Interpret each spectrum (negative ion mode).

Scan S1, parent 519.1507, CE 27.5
>40%: 191.0563 [C7H11O6-]
10-40%: 59.0138 [C2H3O2-] 85.0296 [C4H5O2-] 197.0974 [C14H13O-] 301.1084 [C17H17O5-]
<10%: 69.0092 69.0134 71.0139 [C3H3O2-] 87.0089 89.0245 93.0347 [C6H5O-] 101.0247 173.0451 [C7H9O5-] 387.2030 475.3299
Call: Likely formula C25H28O12 ([M-H]-, ion C25H27O12-).

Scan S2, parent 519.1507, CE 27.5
>40%: 191.0563 [C7H11O6-]
10-40%: 59.0138 [C2H3O2-] 85.0296 [C4H5O2-] 197.0974 [C14H13O-] 301.1084 [C17H17O5-]
<10%: 69.0092 69.0134 71.0139 [C3H3O2-] 87.0089 89.0245 93.0347 [C6H5O-] 101.0247 173.0451 [C7H9O5-] 387.2030 475.3299
Call: Likely formula C25H28O12 ([M-H]-, ion C25H27O12-).

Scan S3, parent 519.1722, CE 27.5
>40%: 59.0138 [C2H3O2-] 71.0139 [C3H3O2-] 89.0245 [C3H5O3-] 101.0245 [C4H5O3-] 151.0402 [C8H7O3-]
10-40%: 73.0295 [C3H5O2-] 85.0296 [C4H5O2-] 103.0402 [C4H7O3-] 113.0246 [C5H5O3-] 119.0351 [C4H7O4-] 125.0245 [C6H5O3-] 131.0351 [C5H7O4-] 138.0690 [C8H10O2-•] 149.0457 [C5H9O5-] 153.0923 [C9H13O2-] 161.0459 [C6H9O5-] 163.0616 [C6H11O5-] 225.1499 [C13H21O3-] 387.2029 [C19H31O8-]
<10%: 57.0344 [C3H5O-] 69.0344 [C4H5O-] 72.9930 [C2HO3-] 81.0345 [C5H5O-] 83.0138 [C4H3O2-] 87.0087 [C3H3O3-] 91.0189 93.0347 [C6H5O-] 97.0296 [C5H5O2-] 111.0089 [C5H3O3-] 121.0298 [C7H5O2-] 137.0246 [C7H5O3-] 143.0351 [C6H7O4-] 191.0568 [C7H11O6-] 233.0669 [C9H13O7-] 293.0883 [C11H17O9-] 307.1031 [C12H19O9-]
Call: Likely formula C20H28O12 ([M+CH3COO]-, ion C22H31O14-).
Ranked candidates for C20H28O12 [M+CH3COO]-: Methyl salicylate O-[rhamnosyl-(1->6)-glucoside], COC(=O)c1ccccc1OC1OC(COC2OC(C)C(O)C(O)C2O)C(O)C(O)C1O 49%; something else 51%

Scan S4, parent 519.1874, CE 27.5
>40%: 59.0138 [C2H3O2-] 71.0139 [C3H3O2-] 101.0245 [C4H5O3-]
10-40%: 73.0295 [C3H5O2-] 83.0139 [C4H3O2-] 85.0296 [C4H5O2-] 89.0245 [C3H5O3-] 99.0089 [C4H3O3-] 113.0246 [C5H5O3-] 161.0457 [C6H9O5-] 327.2545 357.2648
<10%: 55.0188 [C3H3O-] 57.0345 [C3H5O-] 58.0060 72.9931 [C2HO3-] 87.0088 [C3H3O3-] 95.0140 [C5H3O2-] 119.0352 [C4H7O4-] 159.0301 [C6H7O5-] 309.2436 339.2539 357.1358 [C20H21O6-] 489.3062
Call: Likely formula C26H32O11 ([M-H]-, ion C26H31O11-).

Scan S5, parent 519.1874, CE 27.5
>40%: 343.1187 [C19H19O6-] 355.1187 [C20H19O6-]
10-40%: 121.0297 [C7H5O2-] 267.0664 [C16H11O4-] 269.0822 [C16H13O4-] 283.0977 [C17H15O4-] 311.0928 [C18H15O5-] 340.0955 [C19H16O6-•] 373.1295 [C20H21O7-]
<10%: 255.0660 [C15H11O4-] 268.0739 280.0749 281.0824 [C17H13O4-] 284.1053 295.0977 [C18H15O4-] 296.1056 299.0211 315.0523 [C16H11O7-] 328.0954 344.1219 356.1214 519.1885 [C26H31O11- precursor]
Call: Likely formula C26H32O11 ([M-H]-, ion C26H31O11-).

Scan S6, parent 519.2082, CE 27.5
>40%: 59.0138 [C2H3O2-] 71.0139 [C3H3O2-] 89.0245 [C3H5O3-]
10-40%: 61.9884 85.0295 [C4H5O2-] 96.9603 96.9697 101.0246 [C4H5O3-] 113.0247 [C5H5O3-] 125.0245 [C6H5O3-] 131.0351 [C5H7O4-] 149.0460 [C5H9O5-] 161.0461 [C6H9O5-] 165.0924 [C10H13O2-] 191.0564 [C7H11O6-] 293.0883 [C11H17O9-]
<10%: 55.0188 69.0347 [C4H5O-] 72.9930 73.0295 [C3H5O2-] 78.9592 83.0139 [C4H3O2-] 87.0090 93.0346 [C6H5O-] 97.0297 [C5H5O2-] 99.0091 119.0354 [C4H7O4-] 143.0351 166.0962 207.0663 [C11H11O4-] 233.0673 [C9H13O7-] 294.0895 321.1124 327.1464 [C16H23O7-] 357.1333 387.2002
Call: Ion formula C23H35O13-; adduct and structure open.

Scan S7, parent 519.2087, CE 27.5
>40%: 59.0138 [C2H3O2-] 165.0922 [C10H13O2-]
10-40%: 71.0139 [C3H3O2-] 89.0245 [C3H5O3-] 101.0244 [C4H5O3-] 131.0347 [C5H7O4-] 163.0616
<10%: 73.0297 [C3H5O2-] 85.0295 [C4H5O2-] 113.0244 [C5H5O3-] 119.0352 [C4H7O4-] 125.0241 [C6H5O3-] 143.0356 [C6H7O4-] 149.0456 166.0953 191.0559 205.0712 293.0890 459.2317
Call: Level 3: related to the [M+HCOO]- ion of a known compound, CC(CCc1ccc(O)cc1)OC1OC(COC2OCC(O)(CO)C2O)C(O)C(O)C1O, with +CH2 (+14.0157 Da). Likely C22H34O11, observed as [M+HCOO]-. Suggests one more CH2 (methylated form or homolog). The scaffold is a hypothesis. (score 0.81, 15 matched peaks).

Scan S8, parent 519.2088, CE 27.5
>40%: 59.0138 [C2H3O2-] 89.0246 [C3H5O3-] 102.9861 165.0922 [C10H13O2-] 283.0497
10-40%: 71.0138 [C3H3O2-] 101.0245 [C4H5O3-] 131.0352 [C5H7O4-] 149.0458 [C5H9O5-]
<10%: 58.9961 61.9881 69.0480 69.0523 73.0294 [C3H5O2-] 85.0296 [C4H5O2-] 87.0086 [C3H3O3-] 97.0297 99.0087 108.0217 113.0247 [C5H5O3-] 119.0351 [C4H7O4-] 121.1025 [C9H13-] 123.0458 125.0247 [C6H5O3-] 143.0350 161.0457 [C6H9O5-] 163.0611 [C6H11O5-] 166.0959 191.0564 [C7H11O6-] 249.0604 293.0876 [C11H17O9-] 313.1670 357.1342 [C20H21O6-] 459.2224 489.1890
Call: Likely formula C21H32O11 ([M+CH3COO]-, ion C23H35O13-).

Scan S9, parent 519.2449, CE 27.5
>40%: 59.0138 [C2H3O2-] 71.0139 [C3H3O2-] 89.0245 [C3H5O3-] 101.0245 [C4H5O3-] 153.0923 [C9H13O2-] 161.0457 [C6H9O5-] 225.1497 [C13H21O3-] 387.2027 [C19H31O8-]
10-40%: 73.0295 [C3H5O2-] 85.0296 [C4H5O2-] 113.0246 [C5H5O3-] 131.0352 [C5H7O4-] 138.0688 [C8H10O2-•] 519.2454 [C24H39O12- precursor]
<10%: 55.0188 [C3H3O-] 57.0345 [C3H5O-] 83.0139 [C4H3O2-] 87.0089 95.0140 [C5H3O2-] 97.0296 [C5H5O2-] 99.0089 [C4H3O3-] 119.0351 [C4H7O4-] 125.0245 [C6H5O3-] 143.0349 [C6H7O4-] 149.0456 [C5H9O5-] 159.0302 [C6H7O5-] 179.0562 [C6H11O6-] 191.0563 [C7H11O6-] 207.1392 [C13H19O2-] 226.1533 293.0880 388.2066
Call: Ion formula C24H39O12-; adduct and structure open.

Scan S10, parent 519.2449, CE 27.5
>40%: 59.0138 [C2H3O2-] 71.0139 [C3H3O2-] 89.0245 [C3H5O3-] 101.0245 [C4H5O3-]
10-40%: 85.0296 [C4H5O2-] 113.0246 [C5H5O3-] 119.0351 [C4H7O4-] 131.0352 [C5H7O4-] 149.0456 [C5H9O5-] 179.0562 [C6H11O6-] 339.1240
<10%: 58.0058 72.9931 73.0294 [C3H5O2-] 83.0138 [C4H3O2-] 87.0086 95.0140 143.0352 [C6H7O4-] 161.0461 [C6H9O5-] 174.0685 189.0923 191.0563 [C7H11O6-] 327.1235 327.1823 357.2636 459.2224
Call: Level 3: related to the [M+CH3COO]- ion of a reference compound, CC(C)=CCCC(C)=CCOC1OC(COC2OCC(O)(CO)C2O)C(O)C(O)C1O, with +C (+12.0000 Da). That gives C22H36O10 ([M+CH3COO]-). The scaffold is a hypothesis. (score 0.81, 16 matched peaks).

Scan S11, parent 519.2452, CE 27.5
>40%: 59.0138 [C2H3O2-] 71.0139 [C3H3O2-] 101.0245 [C4H5O3-] 163.0615 [C6H11O5-] 357.2648 [C20H37O5-]
10-40%: 73.0295 [C3H5O2-] 85.0296 [C4H5O2-] 89.0246 [C3H5O3-] 103.0402 [C4H7O3-] 113.0245 [C5H5O3-] 205.0716 [C8H13O6-] 309.2440 [C19H33O3-] 327.2547 [C19H35O4-] 339.2538 [C20H35O4-]
<10%: 57.0344 [C3H5O-] 61.9884 72.9931 [C2HO3-] 83.0140 [C4H3O2-] 87.0088 [C3H3O3-] 95.0141 97.0297 [C5H5O2-] 99.0091 [C4H3O3-] 109.0663 119.0352 [C4H7O4-] 125.0244 131.0350 [C5H7O4-] 137.0614 143.0348 [C6H7O4-] 145.0506 161.0459 [C6H9O5-] 191.0563 [C7H11O6-] 327.1818 [C17H27O6-] 340.2551 358.2694 489.3087 501.3027
Call: Ion formula C24H39O12-; adduct and structure open.

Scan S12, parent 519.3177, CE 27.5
>40%: 519.3176 [C26H47O10- precursor]
10-40%: 59.0139 [C2H3O2-] 339.2542 [C20H35O4-] 357.2648 [C20H37O5-]
<10%: 55.0188 [C3H3O-] 58.0059 71.0138 [C3H3O2-] 72.9929 [C2HO3-] 73.0294 [C3H5O2-] 83.0138 85.0295 [C4H5O2-] 87.0091 89.0244 [C3H5O3-] 101.0245 [C4H5O3-] 113.0245 [C5H5O3-] 119.0347 [C4H7O4-] 297.2431 309.2432 [C19H33O3-] 321.2444 325.2379 327.2544 [C19H35O4-] 340.2579 358.2690 489.3054
Call: Ion formula C26H47O10-; adduct and structure open.

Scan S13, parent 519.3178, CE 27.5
>40%: 519.3177 [C26H47O10- precursor]
10-40%: 59.0139 [C2H3O2-] 71.0139 [C3H3O2-] 85.0295 [C4H5O2-] 89.0245 [C3H5O3-] 101.0245 [C4H5O3-] 113.0246 [C5H5O3-] 357.2650 [C20H37O5-]
<10%: 55.0188 [C3H3O-] 57.0346 [C3H5O-] 58.0059 72.9930 73.0295 [C3H5O2-] 83.0139 [C4H3O2-] 87.0089 [C3H3O3-] 95.0139 [C5H3O2-] 99.0089 [C4H3O3-] 119.0351 [C4H7O4-] 159.0299 [C6H7O5-] 161.0457 [C6H9O5-] 185.1184 [C10H17O3-] 297.2436 309.2436 [C19H33O3-] 327.2547 [C19H35O4-] 339.2542 [C20H35O4-] 357.1363 358.2694 489.3080 [C25H45O9-] 501.3081
Call: Ion formula C26H47O10-; adduct and structure open.

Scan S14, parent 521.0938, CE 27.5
>40%: 88.9881 [C2HO4-]
10-40%: 60.9931 [CHO3-]
<10%: 71.0138
Call: Tentative composition C23H21O14-.

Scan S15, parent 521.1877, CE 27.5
>40%: 59.0138 [C2H3O2-] 71.0139 [C3H3O2-] 101.0245 [C4H5O3-] 125.0246 [C6H5O3-]
10-40%: 73.0295 [C3H5O2-] 85.0296 [C4H5O2-] 89.0245 [C3H5O3-] 97.0296 [C5H5O2-] 103.0402 [C4H7O3-] 119.0353 [C4H7O4-] 123.0090 138.0326 [C7H6O3-•] 163.0613 [C6H11O5-] 170.0612 188.0717 232.0615 233.0654 247.0823 [C10H15O7-] 307.1033 [C12H19O9-]
<10%: 58.0059 69.0345 [C4H5O-] 72.9931 [C2HO3-] 81.0345 [C5H5O-] 83.0140 [C4H3O2-] 95.0140 [C5H3O2-] 109.0293 [C6H5O2-] 123.0449 127.0402 [C6H7O3-] 137.0244 [C7H5O3-] 142.0664 143.0354 [C6H7O4-] 145.0503 [C6H9O4-] 153.0559 [C8H9O3-] 189.0756 359.1124 359.1520
Call: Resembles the [M+HCOO]- spectrum of Hexopyranoside, 3,4-dimethoxyphenyl 6-O-(6-deoxy-alpha-L-mannopyranosyl)- (COc1ccc(OC2OC(COC3OC(C)C(O)C(O)C3O)C(O)C(O)C2O)cc1OC, m/z 507.1719); the precursor differs by +CH2. Ion C22H33O14-, neutral C21H32O12. Likely change: one more CH2 (methylated form or homolog). Treat the relationship as a lead only. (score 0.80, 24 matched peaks).

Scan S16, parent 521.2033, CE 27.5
>40%: 59.0138 [C2H3O2-] 71.0139 [C3H3O2-] 89.0245 [C3H5O3-]
10-40%: 101.0245 [C4H5O3-] 113.0246 [C5H5O3-] 119.0351 [C4H7O4-] 179.0563 341.1395
<10%: 58.0059 72.9932 [C2HO3-] 85.0296 [C4H5O2-] 87.0088 [C3H3O3-] 95.0141 [C5H3O2-] 143.0353 [C6H7O4-] 160.0533 161.0456 172.0531 189.0554 [C11H9O3-] 190.0632 205.0862 296.1063 311.1284 521.2021 [C26H33O11- precursor]
Call: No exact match. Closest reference: 2-(4-Methoxyphenyl)ethyl 6-O-alpha-L-arabinopyranosyl-beta-D-glucopyranoside, COc1ccc(CCOC2OC(COC3OCC(O)C(O)C3O)C(O)C(O)C2O)cc1 ([M-H]- 445.1715), shifted by +76.0313 (+C6H4). Ion C26H33O11-, neutral C26H34O11. Treat the relationship as a lead only. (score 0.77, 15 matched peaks).

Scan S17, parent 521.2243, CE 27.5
>40%: 59.0138 [C2H3O2-] 71.0139 [C3H3O2-] 101.0245 [C4H5O3-] 329.1609 [C16H25O7-] 359.1504 [C20H23O6-]
10-40%: 69.0133 73.0295 [C3H5O2-] 83.0140 [C4H3O2-] 85.0296 [C4H5O2-] 89.0245 [C3H5O3-] 109.0294 [C6H5O2-] 113.0246 [C5H5O3-] 131.0351 [C5H7O4-] 161.0457 [C6H9O5-] 344.1266 389.2180 [C19H33O8-] 461.2028 [C21H33O11-]
<10%: 55.0187 [C3H3O-] 57.0345 [C3H5O-] 72.9930 [C2HO3-] 87.0087 [C3H3O3-] 95.0138 [C5H3O2-] 99.0091 [C4H3O3-] 119.0350 [C4H7O4-] 125.0244 [C6H5O3-] 143.0350 [C6H7O4-] 149.0452 [C5H9O5-] 159.0300 [C6H7O5-] 159.0449 [C10H7O2-] 241.0507 [C14H9O4-] 299.0921 311.0930 313.1082 330.1647 359.0856 360.1537
Call: Ion formula C23H37O13-; adduct and structure open.

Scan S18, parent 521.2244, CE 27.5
>40%: 59.0138 [C2H3O2-] 71.0139 [C3H3O2-] 101.0245 [C4H5O3-] 161.0459 [C6H9O5-] 329.1609 [C16H25O7-] 461.2035 [C21H33O11-]
10-40%: 61.9884 73.0296 [C3H5O2-] 85.0296 [C4H5O2-] 89.0247 [C3H5O3-] 108.0220 [C6H4O2-•] 113.0247 [C5H5O3-] 123.0454 [C7H7O2-] 131.0352 [C5H7O4-]
<10%: 57.0344 [C3H5O-] 72.9930 75.0087 [C2H3O3-] 83.0141 [C4H3O2-] 95.0138 [C5H3O2-] 97.0296 99.0090 [C4H3O3-] 125.0245 [C6H5O3-] 143.0347 [C6H7O4-] 149.0461 151.0401 [C8H7O3-] 159.0298 [C6H7O5-] 297.1249 330.1648 358.1354 359.1432 389.2202 399.1194 431.1488 462.2079 491.1928 503.1935
Call: Ion formula C23H37O13-; adduct and structure open.

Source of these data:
Source given for the study: Schisandra chinensis
MS platform: Q Exactive
Title: Reference metabolome of Schisandra chinensis, several tissues, redundant spectra removed
